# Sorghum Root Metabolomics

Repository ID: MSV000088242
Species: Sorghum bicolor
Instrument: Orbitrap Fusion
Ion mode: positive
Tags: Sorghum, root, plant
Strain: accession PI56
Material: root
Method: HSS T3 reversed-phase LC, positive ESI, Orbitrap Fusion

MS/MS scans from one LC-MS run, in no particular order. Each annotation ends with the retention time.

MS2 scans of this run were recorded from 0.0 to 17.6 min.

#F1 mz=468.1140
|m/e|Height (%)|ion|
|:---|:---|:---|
|172.0753|4|C11H10NO+|
|175.0388|19|C10H7O3+|
|188.0701|6|C11H10NO2+|
|198.0546|17|C12H8NO2+|
|200.0709|4|C12H10NO2+|
|216.0650|7|C12H10NO3+|
|244.0603|100|C13H10NO4+|
|262.0708|40|C13H12NO5+|
|270.0396|7|C14H8NO5+ (loss of C6H14O7)|
|288.0502|95|C14H10NO6+ (loss of C6H12O6)|
|306.0606|76|C14H12NO7+ (loss of C6H10O5)|
|468.1131|7|precursor|
ID: Ion formula probably C20H22NO12+. Retention time: 2.90 min.

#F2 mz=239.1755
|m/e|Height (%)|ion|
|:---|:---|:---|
|81.0695|12|C6H9+ (loss of C7H14N2O2)|
|95.0852|3||
|100.0391|3||
|123.1165|100|C9H15+ (loss of C4H8N2O2)|
|148.0754|5||
|166.0862|98|C9H12NO2+ (loss of C4H11N)|
|239.1759|21|precursor|
ID: Likely formula C13H22N2O2 ([M+H]+, ion C13H23N2O2+). Retention time: 3.51 min.
Candidates for C13H22N2O2 [M+H]+, with the chance of each: 1-(2,2,6,6-tetramethylpiperidin-4-yl)pyrrolidine-2,5-dione, CC1(C)CC(N2C(=O)CCC2=O)CC(C)(C)N1: 0.49 | 1-(2,2,6,6-tetramethylpiperidin-4-yl)pyrrolidine-2,4-dione, CC1(C)CC(N2CC(=O)CC2=O)CC(C)(C)N1: 0.12 | 3-(2,2,6,6-tetramethylpiperidin-4-yl)pyrrolidine-2,5-dione, CC1(C)CC(C2CC(=O)NC2=O)CC(C)(C)N1: 0.04 | none of these: 0.35

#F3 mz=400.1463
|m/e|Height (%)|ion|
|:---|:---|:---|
|136.0612|100|C5H6N5+|
|137.0592|8|C8H9O2+|
|178.0720|7|C7H8N5O+|
|208.0829|7|C8H10N5O2+ (loss of C7H12O6)|
|232.0827|13|C10H10N5O2+ (loss of C5H12O6)|
|250.0932|12|C10H12N5O3+ (loss of C5H10O5)|
|268.1040|88|C10H14N5O4+ (loss of C5H8O4)|
ID: Likely formula C15H21N5O8 ([M+H]+, ion C15H22N5O8+). Retention time: 2.86 min.
Candidates for C15H21N5O8 [M+H]+, with the chance of each: OCC1OC(Nc2ncnc3c2ncn3C2OC(CO)C(O)C2O)C(O)C1O: 0.15 | Nc1ncnc2c1ncn2C1OC(COC2OC(CO)C(O)C2O)C(O)C1O: 0.04 | none of these: 0.81

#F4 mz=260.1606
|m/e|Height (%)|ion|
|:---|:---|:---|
|83.0600|81|C4H7N2+ (loss of C7H15NO4)|
|84.0440|80|C4H6NO+ (loss of C7H16N2O3)|
|86.0960|100|C5H12N+ (loss of C6H10N2O4)|
|101.0707|9||
|129.0654|10|C5H9N2O2+ (loss of C6H13NO2)|
|132.1014|40|C6H14NO2+ (loss of C5H8N2O2)|
|138.0551|5||
|141.0650|5|C6H9N2O2+ (loss of C5H13NO2)|
|196.1446|27|C10H18N3O+ (loss of CH2O2 + H2O)|
|197.1283|17|C10H17N2O2+ (loss of CH5NO2)|
|242.1498|29||
ID: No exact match. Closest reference: gamma-Glutamylleucine, CC(C)CC(NC(=O)CCC(N)C(=O)O)C(=O)O ([M+H]+ 261.1445), shifted by -0.9840 (+HN -O). (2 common, 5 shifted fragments) Likely C11H21N3O4, observed as [M+H]+. Treat the relationship as a lead only. Retention time: 4.14 min.

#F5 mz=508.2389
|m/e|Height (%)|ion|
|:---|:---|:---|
|86.0960|83||
|132.1014|100||
|137.0593|20|C8H9O2+|
|147.0436|12|C9H7O2+|
|165.0541|8|C9H9O3+|
|179.0699|14|C10H11O3+|
|182.0812|3||
ID: The ion is best explained as C22H38NO12+. Retention time: 2.71 min.

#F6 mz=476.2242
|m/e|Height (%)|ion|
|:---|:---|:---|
|116.0701|10|C5H10NO2+|
|127.0857|4|C6H11N2O+|
|132.1017|4||
|155.0815|6|C7H11N2O2+|
|169.0967|10|C8H13N2O2+|
|171.1125|52|C8H15N2O2+|
|195.1122|4||
|197.0919|4|C9H13N2O3+|
|199.1076|36|C9H15N2O3+|
|213.0998|4||
|213.1232|100|C10H17N2O3+|
|253.1175|4|C12H17N2O4+|
|314.1715|11|C16H26O6+•|
ID: Likely formula C20H33N3O10 ([M+H]+, ion C20H34N3O10+). Retention time: 2.71 min.
Candidates for C20H33N3O10 [M+H]+, with the chance of each: CC(OC1OC(CO)C(O)C(O)C1O)C(N)C(=O)N1CCCC1C(=O)N1CCCC1C(=O)O (in silico): 0.16 | none of these: 0.84

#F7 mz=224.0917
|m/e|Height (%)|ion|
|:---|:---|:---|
|93.0694|9|C7H9+ (loss of C4H5NO4)|
|95.0487|14|C6H7O+ (loss of C5H7NO3)|
|119.0489|4|C8H7O+ (loss of C3H7NO3)|
|121.0646|5|C8H9O+ (loss of C3H5NO3)|
|122.0595|4|C7H8NO+ (loss of C4H6O3)|
|123.0435|100|C7H7O2+ (loss of C4H7NO2)|
|147.0438|7|C9H7O2+ (loss of C2H7NO2)|
|162.0546|8|C9H8NO2+ (loss of C2H6O2)|
|165.0541|5|C9H9O3+ (loss of C2H5NO)|
ID: Composition C11H14NO4+; not identified further. Retention time: 2.71 min.

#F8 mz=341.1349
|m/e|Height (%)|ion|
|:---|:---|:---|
|81.0331|6|C5H5O+|
|112.0470|4||
|164.8222|3||
|172.9870|3||
|189.0660|8|C10H9N2O2+ (loss of C5H12O5)|
|191.0807|8|C10H11N2O2+ (loss of C5H10O5)|
|207.0761|100|C10H11N2O3+ (loss of C5H10O4)|
|219.0775|4||
|277.2338|4||
ID: Likely formula C15H20N2O7 ([M+H]+, ion C15H21N2O7+). Likely class: Diazanaphthalenes. Retention time: 4.24 min.
Candidates for C15H20N2O7 [M+H]+, with the chance of each: Cc1cc2[nH]c(=O)c(=O)n(CC(O)C(O)C(O)CO)c2cc1CO (in silico): 0.14 | Cc1cc2c(cc1CO)[nH]c(=O)c(=O)n2CC(O)C(O)C(O)CO (in silico): 0.03 | none of these: 0.83

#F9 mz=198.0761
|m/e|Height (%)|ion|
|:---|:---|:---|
|95.0599|46||
|96.0440|6|C5H6NO+ (loss of C4H6O3)|
|124.0388|100|C6H6NO2+ (loss of C3H6O2)|
|138.0557|6||
|161.0692|6||
|163.8556|7||
|180.0654|6|C9H10NO3+ (loss of H2O)|
ID: Composition C9H12NO4+; not identified further. Likely class: Pyridines and derivatives. Possibly formed in the source. Retention time: 3.19 min.

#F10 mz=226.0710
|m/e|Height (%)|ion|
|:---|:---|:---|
|84.0440|100|C4H6NO+ (loss of C6H6O4)|
|95.0490|4|C6H7O+ (loss of C4H5NO4)|
|116.0701|80||
|121.0645|7|C8H9O+ (loss of C2H3NO4)|
|123.0438|4||
|131.0490|4|C9H7O+ (loss of CH5NO4)|
|137.0593|5|C8H9O2+ (loss of C2H3NO3)|
|137.0787|6||
|140.0464|4||
|149.0596|5|C9H9O2+ (loss of CH3NO3)|
|167.0700|48|C9H11O3+ (loss of CHNO2)|
|181.0490|8|C9H9O4+ (loss of CH3NO)|
|181.0671|3||
|181.0970|5||
ID: Ion formula probably C10H12NO5+. Retention time: 2.04 min.

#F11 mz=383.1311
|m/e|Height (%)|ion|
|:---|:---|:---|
|136.0614|35|C5H6N5+|
|188.0563|7|C8H6N5O+ (loss of C6H13NO6)|
|192.0514|10|C7H6N5O2+ (loss of C7H13NO5)|
|205.0831|10|C8H9N6O+ (loss of C6H10O6)|
|234.0619|54|C9H8N5O3+ (loss of C5H11NO4)|
|251.0885|100|C9H11N6O3+ (loss of C5H8O4)|
ID: Likely formula C14H18N6O7 ([M+H]+, ion C14H19N6O7+). Likely class: Purine nucleosides. Retention time: 2.83 min.
Candidates for C14H18N6O7 [M+H]+, with the chance of each: NC(=O)CC(Nc1ncnc2c1ncn2C1OC(CO)C(O)C1O)C(=O)O (in silico): 0.20 | NC(CC(=O)O)C(=O)Nc1ncnc2c1ncn2C1OC(CO)C(O)C1O: 0.05 | none of these: 0.75

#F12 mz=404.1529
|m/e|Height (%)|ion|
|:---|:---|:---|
|108.9523|1||
|224.0879|2|C9H15NNaO4+ (loss of C6H12O6)|
|231.2200|1||
|242.0996|15|C9H17NNaO5+ (loss of C6H10O5)|
|287.1096|27|C11H20NaO7+ (loss of C4H7NO3)|
|330.9630|1||
|333.1157|9||
|357.7740|1||
|404.1526|100|precursor|
ID: Likely formula C15H27NO10 ([M+Na]+, ion C15H27NNaO10+). Retention time: 3.69 min.
Candidates for C15H27NO10 [M+Na]+, with the chance of each: CC(C)(COC1OC(CO)C(O)C(O)C1O)C(O)C(=O)NCCC(=O)O: 0.19 | none of these: 0.81

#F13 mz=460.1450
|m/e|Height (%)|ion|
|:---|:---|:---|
|81.0696|6|C6H9+|
|85.0279|4||
|91.0535|3||
|93.0695|14|C7H9+|
|109.0643|30|C7H9O+|
|119.0486|13|C8H7O+|
|137.0593|100|C8H9O2+|
|147.0436|16|C9H7O2+|
|165.0543|54|C9H9O3+|
ID: Ion C19H26NO12+; neutral C19H22O12, RDBE 9; structure open. Retention time: 2.02 min.

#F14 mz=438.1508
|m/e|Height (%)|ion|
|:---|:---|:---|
|84.0439|22|C4H6NO+|
|120.0803|11|C8H10N+|
|135.0439|10|C8H7O2+|
|139.0385|18|C7H7O3+|
|152.0701|100|C8H10NO2+|
|163.0397|5||
|166.0864|6|C9H12NO2+|
|167.0815|11|C8H11N2O2+|
|181.0490|75|C9H9O4+|
|195.0753|17|C9H11N2O3+|
|197.8394|6||
|198.0758|46|C9H12NO4+|
|263.1010|14|C13H15N2O4+ (loss of C6H9NO5)|
|333.0612|5||
|420.1135|5||
|432.7410|5||
ID: Composition C19H24N3O9+; not identified further. Likely class: Polypeptides. Retention time: 2.16 min.

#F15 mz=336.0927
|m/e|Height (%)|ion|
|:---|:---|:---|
|84.0444|41|C4H6NO+|
|85.0284|11|C4H5O2+|
|102.0549|31|C4H8NO2+|
|130.0499|29|C5H8NO3+|
|138.0187|23|C6H4NO3+ (loss of C6H14O7)|
|143.0340|40|C6H7O4+ (loss of C6H11NO6)|
|156.0293|10|C6H6NO4+ (loss of C6H12O6)|
|166.0501|38|C8H8NO3+ (loss of C4H10O7)|
|170.0450|17|C7H8NO4+ (loss of C5H10O6)|
|174.0399|27|C6H8NO5+ (loss of C6H10O5)|
|176.0344|28|C9H6NO3+ (loss of C3H12O7)|
|184.0606|9|C8H10NO4+ (loss of C4H8O6)|
|188.0555|12|C7H10NO5+ (loss of C5H8O5)|
|194.0450|100|C9H8NO4+ (loss of C3H10O6)|
|208.0606|79|C10H10NO4+ (loss of C2H8O6)|
|212.0555|82|C9H10NO5+ (loss of C3H8O5)|
|222.0399|12|C10H8NO5+ (loss of C2H10O5)|
|226.0713|33|C10H12NO5+ (loss of C2H6O5)|
ID: Likely formula C12H17NO10 ([M+H]+, ion C12H18NO10+). Likely class: Carboxylic acids and derivatives. Retention time: 2.06 min.
Candidates for C12H17NO10 [M+H]+, with the chance of each: COC(=O)CC(O)(CC(=O)O)C(=O)NC(CCC(=O)O)C(=O)O (in silico): 0.08 | COC(=O)C(O)(CC(=O)O)CC(=O)NC(CCC(=O)O)C(=O)O (in silico): 0.07 | none of these: 0.85

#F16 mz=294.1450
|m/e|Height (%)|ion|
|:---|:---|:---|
|84.0440|8|C4H6NO+|
|120.0803|100|C8H10N+ (loss of C6H10N2O4)|
|126.0932|5||
|130.0493|53|C5H8NO3+ (loss of C9H12N2O)|
|141.9131|5||
|147.0760|22|C5H11N2O3+ (loss of C9H9NO)|
|266.2959|5||
ID: [M+H]+ of C14H19N3O4: Phe-Gln, NC(=O)CCC(NC(=O)C(N)Cc1ccccc1)C(=O)O, or an isomer much like it. Likely class: Carboxylic acids and derivatives. Retention time: 3.14 min.
Candidates for C14H19N3O4 [M+H]+, with the chance of each: Phe-Gln, NC(=O)CCC(NC(=O)C(N)Cc1ccccc1)C(=O)O: 0.90 | none of these: 0.10

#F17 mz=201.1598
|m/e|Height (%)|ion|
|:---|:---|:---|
|81.0694|17|C6H9+ (loss of C4H12N2O2)|
|83.0490|7|C5H7O+ (loss of C5H14N2O)|
|84.0804|20|C5H10N+ (loss of C5H11NO2)|
|85.0646|5|C5H9O+ (loss of C5H12N2O)|
|94.0647|9|C6H8N+ (loss of C4H13NO2)|
|95.0854|5|C7H11+ (loss of C3H10N2O2)|
|112.0752|80|C6H10NO+ (loss of C4H11NO)|
|123.1163|100|C9H15+ (loss of CH6N2O2)|
|138.1272|15|C9H16N+ (loss of CH5NO2)|
|168.1378|7||
|201.1592|23|precursor|
ID: Composition C10H21N2O2+; not identified further. Retention time: 3.79 min.

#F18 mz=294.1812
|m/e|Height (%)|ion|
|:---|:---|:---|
|84.0804|100|C5H10N+|
|86.0962|10|C5H12N+|
|100.9384|5||
|120.0805|10|C8H10N+ (loss of C7H14N2O3)|
|128.1067|14|C7H14NO+ (loss of C8H10N2O2)|
|129.1022|10|C6H13N2O+ (loss of C9H11NO2)|
|191.9461|8||
ID: Composition C15H24N3O3+; not identified further. Likely class: Carboxylic acids and derivatives. Retention time: 2.94 min.

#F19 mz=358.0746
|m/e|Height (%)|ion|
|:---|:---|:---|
|102.0549|4||
|114.0913|4|C6H12NO+|
|116.0703|7|C5H10NO2+|
|121.0277|4||
|152.0315|17|C5H7NNaO3+|
|170.0422|15|C5H9NNaO4+ (loss of C7H8O6)|
|183.0262|7|C6H8NaO5+ (loss of C6H9NO5)|
|195.0282|4||
|196.0306|5||
|196.0596|8|C9H10NO4+ (loss of C3H7NaO6)|
|228.1592|8||
|229.0316|100|C7H10NaO7+ (loss of C5H7NO3)|
|245.1863|7||
|253.2059|3||
|312.0969|4||
|358.0728|3|precursor|
ID: Likely formula C12H17NO10 ([M+Na]+, ion C12H17NNaO10+). Likely class: Carboxylic acids and derivatives. Retention time: 2.05 min.
Candidates for C12H17NO10 [M+Na]+, with the chance of each: COC(=O)CC(O)(CC(=O)O)C(=O)NC(CCC(=O)O)C(=O)O (in silico): 0.13 | COC(=O)C(O)(CC(=O)O)CC(=O)NC(CCC(=O)O)C(=O)O (in silico): 0.09 | none of these: 0.78

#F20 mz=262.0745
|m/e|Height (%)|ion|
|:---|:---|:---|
|86.9893|3||
|99.0436|23|C5H7O2+ (loss of C5H9NO3S)|
|129.0368|11|C6H9OS+ (loss of C4H7NO4)|
|146.0629|12|C6H12NOS+ (loss of C4H4O4)|
|156.0476|34|C7H10NOS+ (loss of C3H6O4)|
|157.0313|8|C7H9O2S+ (loss of C3H7NO3)|
|174.0582|100|C7H12NO2S+ (loss of C3H4O3)|
|185.0267|16|C8H9O3S+ (loss of C2H7NO2)|
|203.0372|61|C8H11O4S+ (loss of C2H5NO)|
|220.0641|12|C8H14NO4S+ (loss of C2H2O)|
ID: Likely formula C10H15NO5S ([M+H]+, ion C10H16NO5S+). Likely class: Carboxylic acids and derivatives. Retention time: 3.82 min.

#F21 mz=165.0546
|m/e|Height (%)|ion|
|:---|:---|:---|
|91.0537|15|C7H7+ (loss of C2H2O3)|
|95.0487|100|C6H7O+ (loss of C3H2O2)|
|105.0441|4||
|118.9624|10||
|119.0489|19|C8H7O+ (loss of CH2O2)|
|123.0436|54|C7H7O2+ (loss of C2H2O)|
|133.0289|7|C8H5O2+ (loss of CH4O)|
|137.0589|8|C8H9O2+ (loss of CO)|
ID: Composition C9H9O3+; not identified further. Retention time: 3.37 min.

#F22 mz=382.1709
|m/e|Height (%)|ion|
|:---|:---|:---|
|90.0545|80|C3H8NO2+|
|98.0232|7|C4H4NO2+|
|103.0750|7|C5H11O2+|
|116.0337|20|C4H6NO3+|
|124.0753|7|C7H10NO+|
|136.0755|9|C8H10NO+|
|142.0857|12|C7H12NO2+|
|152.9963|4||
|166.0857|7|C9H12NO2+|
|173.1278|6||
|174.1125|8|C8H16NO3+|
|184.0966|56|C9H14NO3+ (loss of C6H14O7)|
|202.1069|83|C9H16NO4+ (loss of C6H12O6)|
|220.1176|100|C9H18NO5+ (loss of C6H10O5)|
ID: Composition C15H28NO10+; not identified further. Likely class: Fatty Acyls. Retention time: 3.72 min.

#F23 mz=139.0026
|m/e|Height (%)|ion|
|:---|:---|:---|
|92.9968|3||
|93.0443|41||
|95.0486|16||
|95.0598|7||
|111.0072|100|C5H3O3+ (loss of CO)|
|111.0435|7||
|121.0284|7||
|121.0393|28||
ID: Composition C6H3O4+; not identified further. Retention time: 2.10 min.

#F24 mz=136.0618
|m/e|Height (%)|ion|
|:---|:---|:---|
|91.0538|27||
|92.0240|3|C4H2N3+ (loss of CH4N2)|
|94.0396|9|C4H4N3+ (loss of CH2N2)|
|107.0487|4||
|109.0505|3|C4H5N4+ (loss of HCN)|
|119.0348|43|C5H3N4+ (loss of NH3)|
|136.0615|100|precursor|
ID: Composition C5H6N5+; not identified further. Likely class: Imidazopyrimidines. Retention time: 2.68 min.

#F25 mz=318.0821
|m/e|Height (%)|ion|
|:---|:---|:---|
|84.0440|58|C4H6NO+|
|85.0281|14|C4H5O2+|
|86.0961|17|C5H12N+|
|102.0545|36|C4H8NO2+|
|121.9658|17||
|130.0493|13|C5H8NO3+ (loss of C7H8O6)|
|138.0182|35|C6H4NO3+ (loss of C6H12O6)|
|143.0335|47|C6H7O4+ (loss of C6H9NO5)|
|152.0336|15|C7H6NO3+ (loss of C5H10O6)|
|153.0180|14|C7H5O4+ (loss of C5H11NO5)|
|166.0495|45|C8H8NO3+ (loss of C4H8O6)|
|170.0446|15|C7H8NO4+ (loss of C5H8O5)|
|173.1283|16||
|174.0398|28|C6H8NO5+ (loss of C6H8O4)|
|176.0339|52|C9H6NO3+ (loss of C3H10O6)|
|194.0446|79|C9H8NO4+ (loss of C3H8O5)|
|208.0602|100|C10H10NO4+ (loss of C2H6O5)|
|226.0710|20|C10H12NO5+ (loss of C2H4O4)|
ID: Composition C12H16NO9+; not identified further. Likely class: Carboxylic acids and derivatives. Retention time: 2.06 min.

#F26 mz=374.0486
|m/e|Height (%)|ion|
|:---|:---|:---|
|85.0277|8|C4H5O2+|
|86.0959|90|C5H12N+|
|102.0542|7|C4H8NO2+|
|116.0700|15|C5H10NO2+|
|124.0387|100|C6H6NO2+|
|126.0648|4||
|130.0497|7|C5H8NO3+|
|141.0180|7|C6H5O4+|
|148.0595|5|C5H10NO4+|
|180.0650|50|C9H10NO3+ (loss of C3H7KO7)|
|198.0757|44|C9H12NO4+ (loss of C3H5KO6)|
|199.1802|21||
|220.1406|4||
|223.0661|4||
|242.1939|3||
|261.1435|5||
|320.2250|5||
ID: Likely formula C12H17NO10 ([M+K]+, ion C12H17KNO10+). Likely class: Carboxylic acids and derivatives. This ion alone may not settle the call. Retention time: 2.06 min.
